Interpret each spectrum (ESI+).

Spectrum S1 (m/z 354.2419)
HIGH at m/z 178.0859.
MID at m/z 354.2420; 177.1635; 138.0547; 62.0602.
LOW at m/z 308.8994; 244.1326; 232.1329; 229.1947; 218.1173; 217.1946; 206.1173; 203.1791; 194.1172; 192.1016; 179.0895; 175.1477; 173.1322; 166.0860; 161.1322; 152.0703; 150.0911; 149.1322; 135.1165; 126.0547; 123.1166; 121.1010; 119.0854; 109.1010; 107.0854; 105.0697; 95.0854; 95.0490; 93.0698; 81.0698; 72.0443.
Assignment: Ion formula C23H32NO2+; adduct and structure open. Estimated probability 0.93. tR 8.4 min.
Peaks: m/z 62.0602 C2H8NO+; m/z 72.0443 C3H6NO+; m/z 81.0698 C6H9+; m/z 95.0490 C6H7O+; m/z 95.0854 C7H11+; m/z 105.0697 C8H9+; m/z 107.0854 C8H11+; m/z 121.1010 C9H13+; m/z 126.0547 C6H8NO2+; m/z 138.0547 C7H8NO2+; m/z 149.1322 C11H17+; m/z 152.0703 C8H10NO2+; m/z 161.1322 C12H17+ loss of C11H15NO2; m/z 173.1322 C13H17+ loss of C10H15NO2; m/z 175.1477 C13H19+ loss of C10H13NO2; m/z 177.1635 C13H21+ loss of C10H11NO2; m/z 178.0859 C10H12NO2+ loss of C13H20; m/z 192.1016 C11H14NO2+ loss of C12H18; m/z 194.1172 C11H16NO2+ loss of C12H16; m/z 203.1791 C15H23+ loss of C8H9NO2; m/z 206.1173 C12H16NO2+ loss of C11H16; m/z 217.1946 C16H25+ loss of C7H7NO2; m/z 229.1947 C17H25+ loss of C6H7NO2; m/z 354.2420 C23H32NO2+ (precursor)

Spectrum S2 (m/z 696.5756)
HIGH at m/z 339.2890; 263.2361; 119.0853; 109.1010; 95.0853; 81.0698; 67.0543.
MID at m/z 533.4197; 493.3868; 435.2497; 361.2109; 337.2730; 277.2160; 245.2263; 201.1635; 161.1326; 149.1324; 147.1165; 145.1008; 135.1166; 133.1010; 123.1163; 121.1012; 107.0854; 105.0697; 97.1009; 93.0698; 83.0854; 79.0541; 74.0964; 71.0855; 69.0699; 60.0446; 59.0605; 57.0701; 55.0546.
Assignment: Best formula C41H77NO7 as [M+H]+; not identified further. tR 9.8 min.
Peaks: m/z 55.0546 C4H7+; m/z 57.0701 C4H9+; m/z 60.0446 C2H6NO+; m/z 67.0543 C5H7+; m/z 69.0699 C5H9+; m/z 71.0855 C5H11+; m/z 74.0964 C4H12N+; m/z 79.0541 C6H7+; m/z 81.0698 C6H9+; m/z 83.0854 C6H11+; m/z 93.0698 C7H9+; m/z 95.0853 C7H11+; m/z 97.1009 C7H13+; m/z 105.0697 C8H9+; m/z 107.0854 C8H11+; m/z 109.1010 C8H13+; m/z 119.0853 C9H11+; m/z 121.1012 C9H13+; m/z 123.1163 C9H15+; m/z 133.1010 C10H13+; m/z 135.1166 C10H15+; m/z 145.1008 C11H13+; m/z 147.1165 C11H15+; m/z 149.1324 C11H17+; m/z 161.1326 C12H17+; m/z 201.1635 C15H21+; m/z 245.2263 C18H29+; m/z 263.2361 C18H31O+; m/z 277.2160 C18H29O2+; m/z 337.2730 C21H37O3+; m/z 339.2890 C21H39O3+; m/z 493.3868 C30H53O5+

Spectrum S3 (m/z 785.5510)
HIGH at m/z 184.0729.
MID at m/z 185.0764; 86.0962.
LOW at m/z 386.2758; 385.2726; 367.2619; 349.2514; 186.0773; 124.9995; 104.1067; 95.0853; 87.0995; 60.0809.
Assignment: No annotation. tR 9.2 min.

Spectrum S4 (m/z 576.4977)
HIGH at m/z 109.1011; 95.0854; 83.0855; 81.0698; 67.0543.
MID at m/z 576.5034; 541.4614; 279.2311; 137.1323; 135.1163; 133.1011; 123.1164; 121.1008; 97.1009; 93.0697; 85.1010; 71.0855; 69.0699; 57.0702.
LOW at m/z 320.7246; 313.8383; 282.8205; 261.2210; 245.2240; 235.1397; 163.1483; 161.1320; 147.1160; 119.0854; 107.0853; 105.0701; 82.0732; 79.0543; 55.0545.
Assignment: C36H66NO4+; most likely C36H62O4 as [M+NH4]+. No structure assigned. Estimated probability 0.81. tR 11.4 min.
Peaks: m/z 55.0545 C4H7+; m/z 57.0702 C4H9+; m/z 67.0543 C5H7+; m/z 69.0699 C5H9+; m/z 71.0855 C5H11+; m/z 79.0543 C6H7+; m/z 81.0698 C6H9+; m/z 83.0855 C6H11+; m/z 85.1010 C6H13+; m/z 93.0697 C7H9+; m/z 95.0854 C7H11+; m/z 97.1009 C7H13+; m/z 105.0701 C8H9+; m/z 107.0853 C8H11+; m/z 109.1011 C8H13+; m/z 119.0854 C9H11+; m/z 121.1008 C9H13+; m/z 123.1164 C9H15+; m/z 133.1011 C10H13+; m/z 135.1163 C10H15+; m/z 137.1323 C10H17+; m/z 147.1160 C11H15+; m/z 161.1320 C12H17+; m/z 163.1483 C12H19+; m/z 261.2210 C18H29O+; m/z 279.2311 C18H31O2+; m/z 541.4614 C36H61O3+ loss of H2O + NH3; m/z 576.5034 C36H66NO4+ (precursor)

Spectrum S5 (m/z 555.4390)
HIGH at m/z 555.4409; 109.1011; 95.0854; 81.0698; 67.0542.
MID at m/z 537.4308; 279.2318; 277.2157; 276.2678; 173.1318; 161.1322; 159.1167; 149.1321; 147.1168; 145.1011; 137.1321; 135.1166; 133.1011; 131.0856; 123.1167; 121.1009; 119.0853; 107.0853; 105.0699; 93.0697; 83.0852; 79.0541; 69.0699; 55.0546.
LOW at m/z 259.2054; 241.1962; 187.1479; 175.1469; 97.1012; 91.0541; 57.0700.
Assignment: Tentative composition C36H59O4+. Another ion of the same compound would help confirm this. Estimated probability 0.62. tR 10.0 min.
Peaks: m/z 55.0546 C4H7+; m/z 57.0700 C4H9+; m/z 67.0542 C5H7+; m/z 69.0699 C5H9+; m/z 79.0541 C6H7+; m/z 81.0698 C6H9+; m/z 83.0852 C6H11+; m/z 91.0541 C7H7+; m/z 93.0697 C7H9+; m/z 95.0854 C7H11+; m/z 97.1012 C7H13+; m/z 105.0699 C8H9+; m/z 107.0853 C8H11+; m/z 109.1011 C8H13+; m/z 119.0853 C9H11+; m/z 121.1009 C9H13+; m/z 123.1167 C9H15+; m/z 131.0856 C10H11+; m/z 133.1011 C10H13+; m/z 135.1166 C10H15+; m/z 137.1321 C10H17+; m/z 145.1011 C11H13+; m/z 147.1168 C11H15+; m/z 149.1321 C11H17+; m/z 159.1167 C12H15+; m/z 161.1322 C12H17+; m/z 173.1318 C13H17+; m/z 175.1469 C13H19+; m/z 187.1479 C14H19+; m/z 259.2054 C18H27O+; m/z 277.2157 C18H29O2+; m/z 279.2318 C18H31O2+; m/z 537.4308 C36H57O3+ loss of H2O; m/z 555.4409 C36H59O4+ (precursor)

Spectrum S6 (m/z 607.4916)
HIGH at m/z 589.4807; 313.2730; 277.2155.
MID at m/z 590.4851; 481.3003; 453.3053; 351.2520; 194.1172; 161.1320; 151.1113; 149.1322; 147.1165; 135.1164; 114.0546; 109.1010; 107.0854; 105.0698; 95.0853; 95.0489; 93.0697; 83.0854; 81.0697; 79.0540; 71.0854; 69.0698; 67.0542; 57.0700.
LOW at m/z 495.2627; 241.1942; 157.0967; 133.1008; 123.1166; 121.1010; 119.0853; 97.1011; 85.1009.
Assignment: Tentative composition C37H67O6+. tR 10.4 min.
Peaks: m/z 57.0700 C4H9+; m/z 67.0542 C5H7+; m/z 69.0698 C5H9+; m/z 71.0854 C5H11+; m/z 79.0540 C6H7+; m/z 81.0697 C6H9+; m/z 83.0854 C6H11+; m/z 85.1009 C6H13+; m/z 93.0697 C7H9+; m/z 95.0489 C6H7O+; m/z 95.0853 C7H11+; m/z 97.1011 C7H13+; m/z 105.0698 C8H9+; m/z 107.0854 C8H11+; m/z 109.1010 C8H13+; m/z 119.0853 C9H11+; m/z 121.1010 C9H13+; m/z 123.1166 C9H15+; m/z 133.1008 C10H13+; m/z 135.1164 C10H15+; m/z 147.1165 C11H15+; m/z 149.1322 C11H17+; m/z 151.1113 C10H15O+; m/z 161.1320 C12H17+; m/z 241.1942 C18H25+; m/z 277.2155 C18H29O2+; m/z 313.2730 C19H37O3+; m/z 351.2520 C21H35O4+; m/z 589.4807 C37H65O5+ loss of H2O

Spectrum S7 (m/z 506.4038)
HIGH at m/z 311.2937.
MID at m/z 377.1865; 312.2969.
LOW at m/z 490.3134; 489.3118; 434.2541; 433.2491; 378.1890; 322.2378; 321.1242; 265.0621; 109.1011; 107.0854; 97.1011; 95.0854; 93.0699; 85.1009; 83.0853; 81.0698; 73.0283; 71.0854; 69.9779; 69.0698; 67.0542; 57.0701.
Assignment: C27H56NO7+; most likely C27H52O7 as [M+NH4]+. No structure assigned. Estimated probability 0.96. tR 9.4 min.
Peaks: m/z 73.0283 C3H5O2+; m/z 311.2937 C20H39O2+ loss of C7H17NO5
Chance of each structure for C27H52O7 [M+NH4]+: 37% CCCCCCCCCCCCCCCCCC(=O)OCCOCCOCCOCCC(=O)O; 19% CCCCCCCCCCCCCCCCCC(=O)OCCOCCOCCOCC(=O)OC; 44% something else

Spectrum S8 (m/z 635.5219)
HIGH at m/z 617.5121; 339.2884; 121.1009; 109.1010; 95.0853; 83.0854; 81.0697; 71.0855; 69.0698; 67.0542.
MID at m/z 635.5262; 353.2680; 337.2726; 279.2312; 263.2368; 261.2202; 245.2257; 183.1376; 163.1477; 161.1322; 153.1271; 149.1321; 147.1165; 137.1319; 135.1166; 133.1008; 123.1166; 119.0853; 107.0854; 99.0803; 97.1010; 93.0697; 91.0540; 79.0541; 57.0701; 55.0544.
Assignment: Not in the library, but it fragments like DG 36:2 offset by +13.9793 = +O -H2. Ion C39H71O6+, neutral C39H70O6. Likely change: CH2 oxidized to a carbonyl. Treat the relationship as a lead only. tR 10.6 min.
Peaks: m/z 55.0544 C4H7+; m/z 57.0701 C4H9+; m/z 67.0542 C5H7+; m/z 69.0698 C5H9+; m/z 71.0855 C5H11+; m/z 79.0541 C6H7+; m/z 81.0697 C6H9+; m/z 83.0854 C6H11+; m/z 93.0697 C7H9+; m/z 95.0853 C7H11+; m/z 97.1010 C7H13+; m/z 99.0803 C6H11O+; m/z 107.0854 C8H11+; m/z 109.1010 C8H13+; m/z 121.1009 C9H13+; m/z 123.1166 C9H15+; m/z 135.1166 C10H15+; m/z 137.1319 C10H17+; m/z 149.1321 C11H17+; m/z 153.1271 C10H17O+; m/z 163.1477 C12H19+; m/z 261.2202 C18H29O+; m/z 279.2312 C18H31O2+; m/z 339.2884 C21H39O3+; m/z 353.2680 C21H37O4+; m/z 635.5262 C39H71O6+ (precursor)

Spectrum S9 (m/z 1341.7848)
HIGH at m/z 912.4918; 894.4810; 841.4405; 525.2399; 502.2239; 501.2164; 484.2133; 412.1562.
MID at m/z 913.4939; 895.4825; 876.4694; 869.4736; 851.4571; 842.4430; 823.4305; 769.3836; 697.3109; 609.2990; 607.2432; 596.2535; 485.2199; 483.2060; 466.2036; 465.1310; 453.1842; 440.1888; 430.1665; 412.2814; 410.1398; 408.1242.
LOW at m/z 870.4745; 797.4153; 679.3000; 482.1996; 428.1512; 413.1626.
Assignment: No annotation. tR 11.6 min.

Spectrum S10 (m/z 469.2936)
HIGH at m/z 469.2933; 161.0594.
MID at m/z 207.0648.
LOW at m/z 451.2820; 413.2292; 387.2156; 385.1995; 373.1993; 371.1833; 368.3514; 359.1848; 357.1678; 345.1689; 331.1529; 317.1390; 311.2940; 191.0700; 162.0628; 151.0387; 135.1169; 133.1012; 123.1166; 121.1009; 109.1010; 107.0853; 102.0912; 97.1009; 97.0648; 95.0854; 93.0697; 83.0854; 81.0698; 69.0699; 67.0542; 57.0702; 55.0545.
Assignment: Tentative composition C29H41O5+. Estimated probability 0.78. tR 8.6 min.
Peaks: m/z 55.0545 C4H7+; m/z 67.0542 C5H7+; m/z 69.0699 C5H9+; m/z 81.0698 C6H9+; m/z 83.0854 C6H11+; m/z 95.0854 C7H11+; m/z 151.0387 C8H7O3+; m/z 161.0594 C10H9O2+; m/z 191.0700 C11H11O3+; m/z 207.0648 C11H11O4+; m/z 469.2933 C29H41O5+ (precursor)

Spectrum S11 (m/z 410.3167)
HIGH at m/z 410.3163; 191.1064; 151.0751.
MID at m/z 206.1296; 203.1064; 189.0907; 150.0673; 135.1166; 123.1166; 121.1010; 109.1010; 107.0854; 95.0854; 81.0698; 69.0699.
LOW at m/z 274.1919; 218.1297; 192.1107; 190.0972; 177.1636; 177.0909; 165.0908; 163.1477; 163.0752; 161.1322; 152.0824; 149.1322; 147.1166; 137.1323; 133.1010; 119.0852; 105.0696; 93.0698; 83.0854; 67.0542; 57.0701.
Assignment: Level 4: C28H42O2+. tR 9.4 min.
Peaks: m/z 57.0701 C4H9+; m/z 67.0542 C5H7+; m/z 69.0699 C5H9+; m/z 81.0698 C6H9+; m/z 83.0854 C6H11+; m/z 93.0698 C7H9+; m/z 95.0854 C7H11+; m/z 105.0696 C8H9+; m/z 107.0854 C8H11+; m/z 109.1010 C8H13+; m/z 119.0852 C9H11+; m/z 121.1010 C9H13+; m/z 123.1166 C9H15+; m/z 133.1010 C10H13+; m/z 135.1166 C10H15+; m/z 137.1323 C10H17+; m/z 147.1166 C11H15+; m/z 149.1322 C11H17+; m/z 150.0673 C9H10O2+•; m/z 151.0751 C9H11O2+; m/z 161.1322 C12H17+; m/z 163.0752 C10H11O2+; m/z 163.1477 C12H19+; m/z 165.0908 C10H13O2+; m/z 177.0909 C11H13O2+; m/z 177.1636 C13H21+; m/z 189.0907 C12H13O2+; m/z 191.1064 C12H15O2+; m/z 203.1064 C13H15O2+; m/z 206.1296 C13H18O2+•; m/z 410.3163 C28H42O2+ (precursor)

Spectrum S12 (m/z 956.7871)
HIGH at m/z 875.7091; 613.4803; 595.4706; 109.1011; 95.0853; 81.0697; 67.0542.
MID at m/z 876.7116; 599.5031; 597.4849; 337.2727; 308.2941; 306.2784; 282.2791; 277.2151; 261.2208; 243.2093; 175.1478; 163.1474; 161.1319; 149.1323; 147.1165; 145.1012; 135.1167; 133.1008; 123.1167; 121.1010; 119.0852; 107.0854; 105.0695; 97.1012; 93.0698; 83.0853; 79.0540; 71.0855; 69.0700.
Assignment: Ion formula C57H107NNaO8+; adduct and structure open. Another ion of the same compound would help confirm this. Estimated probability 0.96. tR 12.0 min.
Peaks: m/z 67.0542 C5H7+; m/z 69.0700 C5H9+; m/z 71.0855 C5H11+; m/z 79.0540 C6H7+; m/z 81.0697 C6H9+; m/z 83.0853 C6H11+; m/z 93.0698 C7H9+; m/z 95.0853 C7H11+; m/z 97.1012 C7H13+; m/z 105.0695 C8H9+; m/z 107.0854 C8H11+; m/z 109.1011 C8H13+; m/z 119.0852 C9H11+; m/z 121.1010 C9H13+; m/z 123.1167 C9H15+; m/z 133.1008 C10H13+; m/z 135.1167 C10H15+; m/z 145.1012 C11H13+; m/z 147.1165 C11H15+; m/z 149.1323 C11H17+; m/z 161.1319 C12H17+; m/z 163.1474 C12H19+; m/z 175.1478 C13H19+; m/z 243.2093 C18H27+; m/z 261.2208 C18H29O+; m/z 277.2151 C18H29O2+; m/z 282.2791 C18H36NO+; m/z 306.2784 C20H36NO+; m/z 308.2941 C20H38NO+; m/z 337.2727 C21H37O3+; m/z 595.4706 C37H64NaO4+; m/z 597.4849 C37H66NaO4+; m/z 599.5031 C39H67O4+; m/z 613.4803 C37H66NaO5+

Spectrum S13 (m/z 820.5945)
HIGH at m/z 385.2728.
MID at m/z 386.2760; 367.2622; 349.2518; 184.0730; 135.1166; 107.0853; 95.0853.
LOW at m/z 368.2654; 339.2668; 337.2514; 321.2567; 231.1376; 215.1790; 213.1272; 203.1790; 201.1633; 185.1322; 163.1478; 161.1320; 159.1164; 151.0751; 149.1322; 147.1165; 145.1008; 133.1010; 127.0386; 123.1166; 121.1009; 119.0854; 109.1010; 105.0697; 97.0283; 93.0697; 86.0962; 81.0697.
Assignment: C47H82NO10+; most likely C47H78O10 as [M+NH4]+. No structure assigned. Estimated probability 0.92. tR 9.1 min.
Peaks: m/z 81.0697 C6H9+; m/z 93.0697 C7H9+; m/z 95.0853 C7H11+; m/z 107.0853 C8H11+; m/z 109.1010 C8H13+; m/z 119.0854 C9H11+; m/z 121.1009 C9H13+; m/z 123.1166 C9H15+; m/z 127.0386 C6H7O3+; m/z 133.1010 C10H13+; m/z 135.1166 C10H15+; m/z 147.1165 C11H15+; m/z 149.1322 C11H17+; m/z 151.0751 C9H11O2+; m/z 159.1164 C12H15+; m/z 161.1320 C12H17+; m/z 163.1478 C12H19+; m/z 184.0730 C9H12O4+•; m/z 185.1322 C14H17+; m/z 201.1633 C15H21+; m/z 203.1790 C15H23+; m/z 213.1272 C15H17O+; m/z 215.1790 C16H23+; m/z 231.1376 C15H19O2+; m/z 337.2514 C24H33O+; m/z 339.2668 C24H35O+; m/z 349.2518 C25H33O+; m/z 367.2622 C25H35O2+; m/z 385.2728 C25H37O3+

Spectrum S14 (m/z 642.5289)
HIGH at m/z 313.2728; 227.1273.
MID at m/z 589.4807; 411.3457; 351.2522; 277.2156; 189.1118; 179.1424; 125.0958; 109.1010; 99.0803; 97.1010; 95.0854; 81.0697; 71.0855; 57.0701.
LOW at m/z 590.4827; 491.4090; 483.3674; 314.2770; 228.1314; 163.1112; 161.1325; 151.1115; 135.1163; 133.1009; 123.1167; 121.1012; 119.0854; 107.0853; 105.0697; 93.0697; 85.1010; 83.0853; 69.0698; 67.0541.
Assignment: Tentative composition C37H72NO7+. Estimated probability 0.81. tR 9.6 min.
Peaks: m/z 57.0701 C4H9+; m/z 67.0541 C5H7+; m/z 69.0698 C5H9+; m/z 71.0855 C5H11+; m/z 81.0697 C6H9+; m/z 83.0853 C6H11+; m/z 85.1010 C6H13+; m/z 93.0697 C7H9+; m/z 95.0854 C7H11+; m/z 97.1010 C7H13+; m/z 99.0803 C6H11O+; m/z 105.0697 C8H9+; m/z 107.0853 C8H11+; m/z 109.1010 C8H13+; m/z 119.0854 C9H11+; m/z 121.1012 C9H13+; m/z 123.1167 C9H15+; m/z 125.0958 C8H13O+; m/z 133.1009 C10H13+; m/z 135.1163 C10H15+; m/z 151.1115 C10H15O+; m/z 161.1325 C12H17+; m/z 163.1112 C11H15O+; m/z 179.1424 C12H19O+; m/z 189.1118 C9H17O4+; m/z 227.1273 C12H19O4+; m/z 277.2156 C18H29O2+; m/z 313.2728 C19H37O3+; m/z 351.2522 C21H35O4+; m/z 411.3457 C25H47O4+; m/z 483.3674 C28H51O6+ loss of C9H21NO; m/z 589.4807 C37H65O5+ loss of 2 H2O + NH3

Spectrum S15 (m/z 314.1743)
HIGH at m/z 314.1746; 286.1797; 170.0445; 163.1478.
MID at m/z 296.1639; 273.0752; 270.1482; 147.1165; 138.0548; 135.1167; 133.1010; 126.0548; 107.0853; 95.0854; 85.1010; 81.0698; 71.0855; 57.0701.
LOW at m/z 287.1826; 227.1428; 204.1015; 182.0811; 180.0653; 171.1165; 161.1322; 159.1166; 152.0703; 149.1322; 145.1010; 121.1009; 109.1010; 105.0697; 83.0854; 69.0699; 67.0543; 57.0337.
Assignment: Ion formula C19H24NO3+; adduct and structure open. Estimated probability 0.95. tR 8.4 min.
Peaks: m/z 57.0337 C3H5O+; m/z 57.0701 C4H9+; m/z 67.0543 C5H7+; m/z 69.0699 C5H9+; m/z 71.0855 C5H11+; m/z 81.0698 C6H9+; m/z 83.0854 C6H11+; m/z 85.1010 C6H13+; m/z 95.0854 C7H11+; m/z 105.0697 C8H9+; m/z 107.0853 C8H11+; m/z 109.1010 C8H13+; m/z 121.1009 C9H13+ loss of C10H11NO3; m/z 126.0548 C6H8NO2+ loss of C13H16O; m/z 133.1010 C10H13+ loss of C9H11NO3; m/z 135.1167 C10H15+ loss of C9H9NO3; m/z 138.0548 C7H8NO2+ loss of C12H16O; m/z 145.1010 C11H13+ loss of C8H11NO3; m/z 147.1165 C11H15+ loss of C8H9NO3; m/z 149.1322 C11H17+ loss of C8H7NO3; m/z 152.0703 C8H10NO2+ loss of C11H14O; m/z 159.1166 C12H15+ loss of C7H9NO3; m/z 161.1322 C12H17+ loss of C7H7NO3; m/z 163.1478 C12H19+ loss of C7H5NO3; m/z 171.1165 C13H15+ loss of C6H9NO3; m/z 180.0653 C9H10NO3+ loss of C10H14; m/z 182.0811 C9H12NO3+ loss of C10H12; m/z 204.1015 C12H14NO2+ loss of C7H10O; m/z 227.1428 C16H19O+ loss of C3H5NO2; m/z 270.1482 C17H20NO2+ loss of C2H4O; m/z 286.1797 C18H24NO2+ loss of CO; m/z 296.1639 C19H22NO2+ loss of H2O; m/z 314.1746 C19H24NO3+ (precursor)

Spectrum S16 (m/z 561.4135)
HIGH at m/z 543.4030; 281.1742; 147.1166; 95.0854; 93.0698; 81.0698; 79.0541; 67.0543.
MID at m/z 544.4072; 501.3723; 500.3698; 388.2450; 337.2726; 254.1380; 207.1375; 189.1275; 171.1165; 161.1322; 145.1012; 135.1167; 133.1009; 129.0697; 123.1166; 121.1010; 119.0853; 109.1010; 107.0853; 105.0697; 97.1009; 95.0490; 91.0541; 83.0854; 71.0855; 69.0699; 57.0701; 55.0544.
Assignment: Ion formula C34H57O6+; adduct and structure open. Estimated probability 0.98. tR 9.2 min.
Peaks: m/z 55.0544 C4H7+; m/z 57.0701 C4H9+; m/z 67.0543 C5H7+; m/z 69.0699 C5H9+; m/z 71.0855 C5H11+; m/z 79.0541 C6H7+; m/z 81.0698 C6H9+; m/z 83.0854 C6H11+; m/z 91.0541 C7H7+; m/z 93.0698 C7H9+; m/z 95.0490 C6H7O+; m/z 95.0854 C7H11+; m/z 97.1009 C7H13+; m/z 105.0697 C8H9+; m/z 107.0853 C8H11+; m/z 109.1010 C8H13+; m/z 119.0853 C9H11+; m/z 121.1010 C9H13+; m/z 123.1166 C9H15+; m/z 129.0697 C10H9+; m/z 133.1009 C10H13+; m/z 135.1167 C10H15+; m/z 145.1012 C11H13+; m/z 147.1166 C11H15+; m/z 161.1322 C12H17+; m/z 171.1165 C13H15+; m/z 189.1275 C13H17O+; m/z 207.1375 C13H19O2+; m/z 281.1742 C16H25O4+; m/z 337.2726 C21H37O3+; m/z 543.4030 C34H55O5+ loss of H2O

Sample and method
Source: Alternaria
Mass spectrometer: Q Exactive
Study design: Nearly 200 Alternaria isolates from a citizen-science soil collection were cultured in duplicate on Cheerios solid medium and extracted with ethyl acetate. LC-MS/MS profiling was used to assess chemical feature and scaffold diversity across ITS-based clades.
Extract: ethyl acetate
Method: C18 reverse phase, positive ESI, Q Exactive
Material: fungal culture extract
Time: 3 weeks
Study: Chemical and Genetic Fungal Diversity
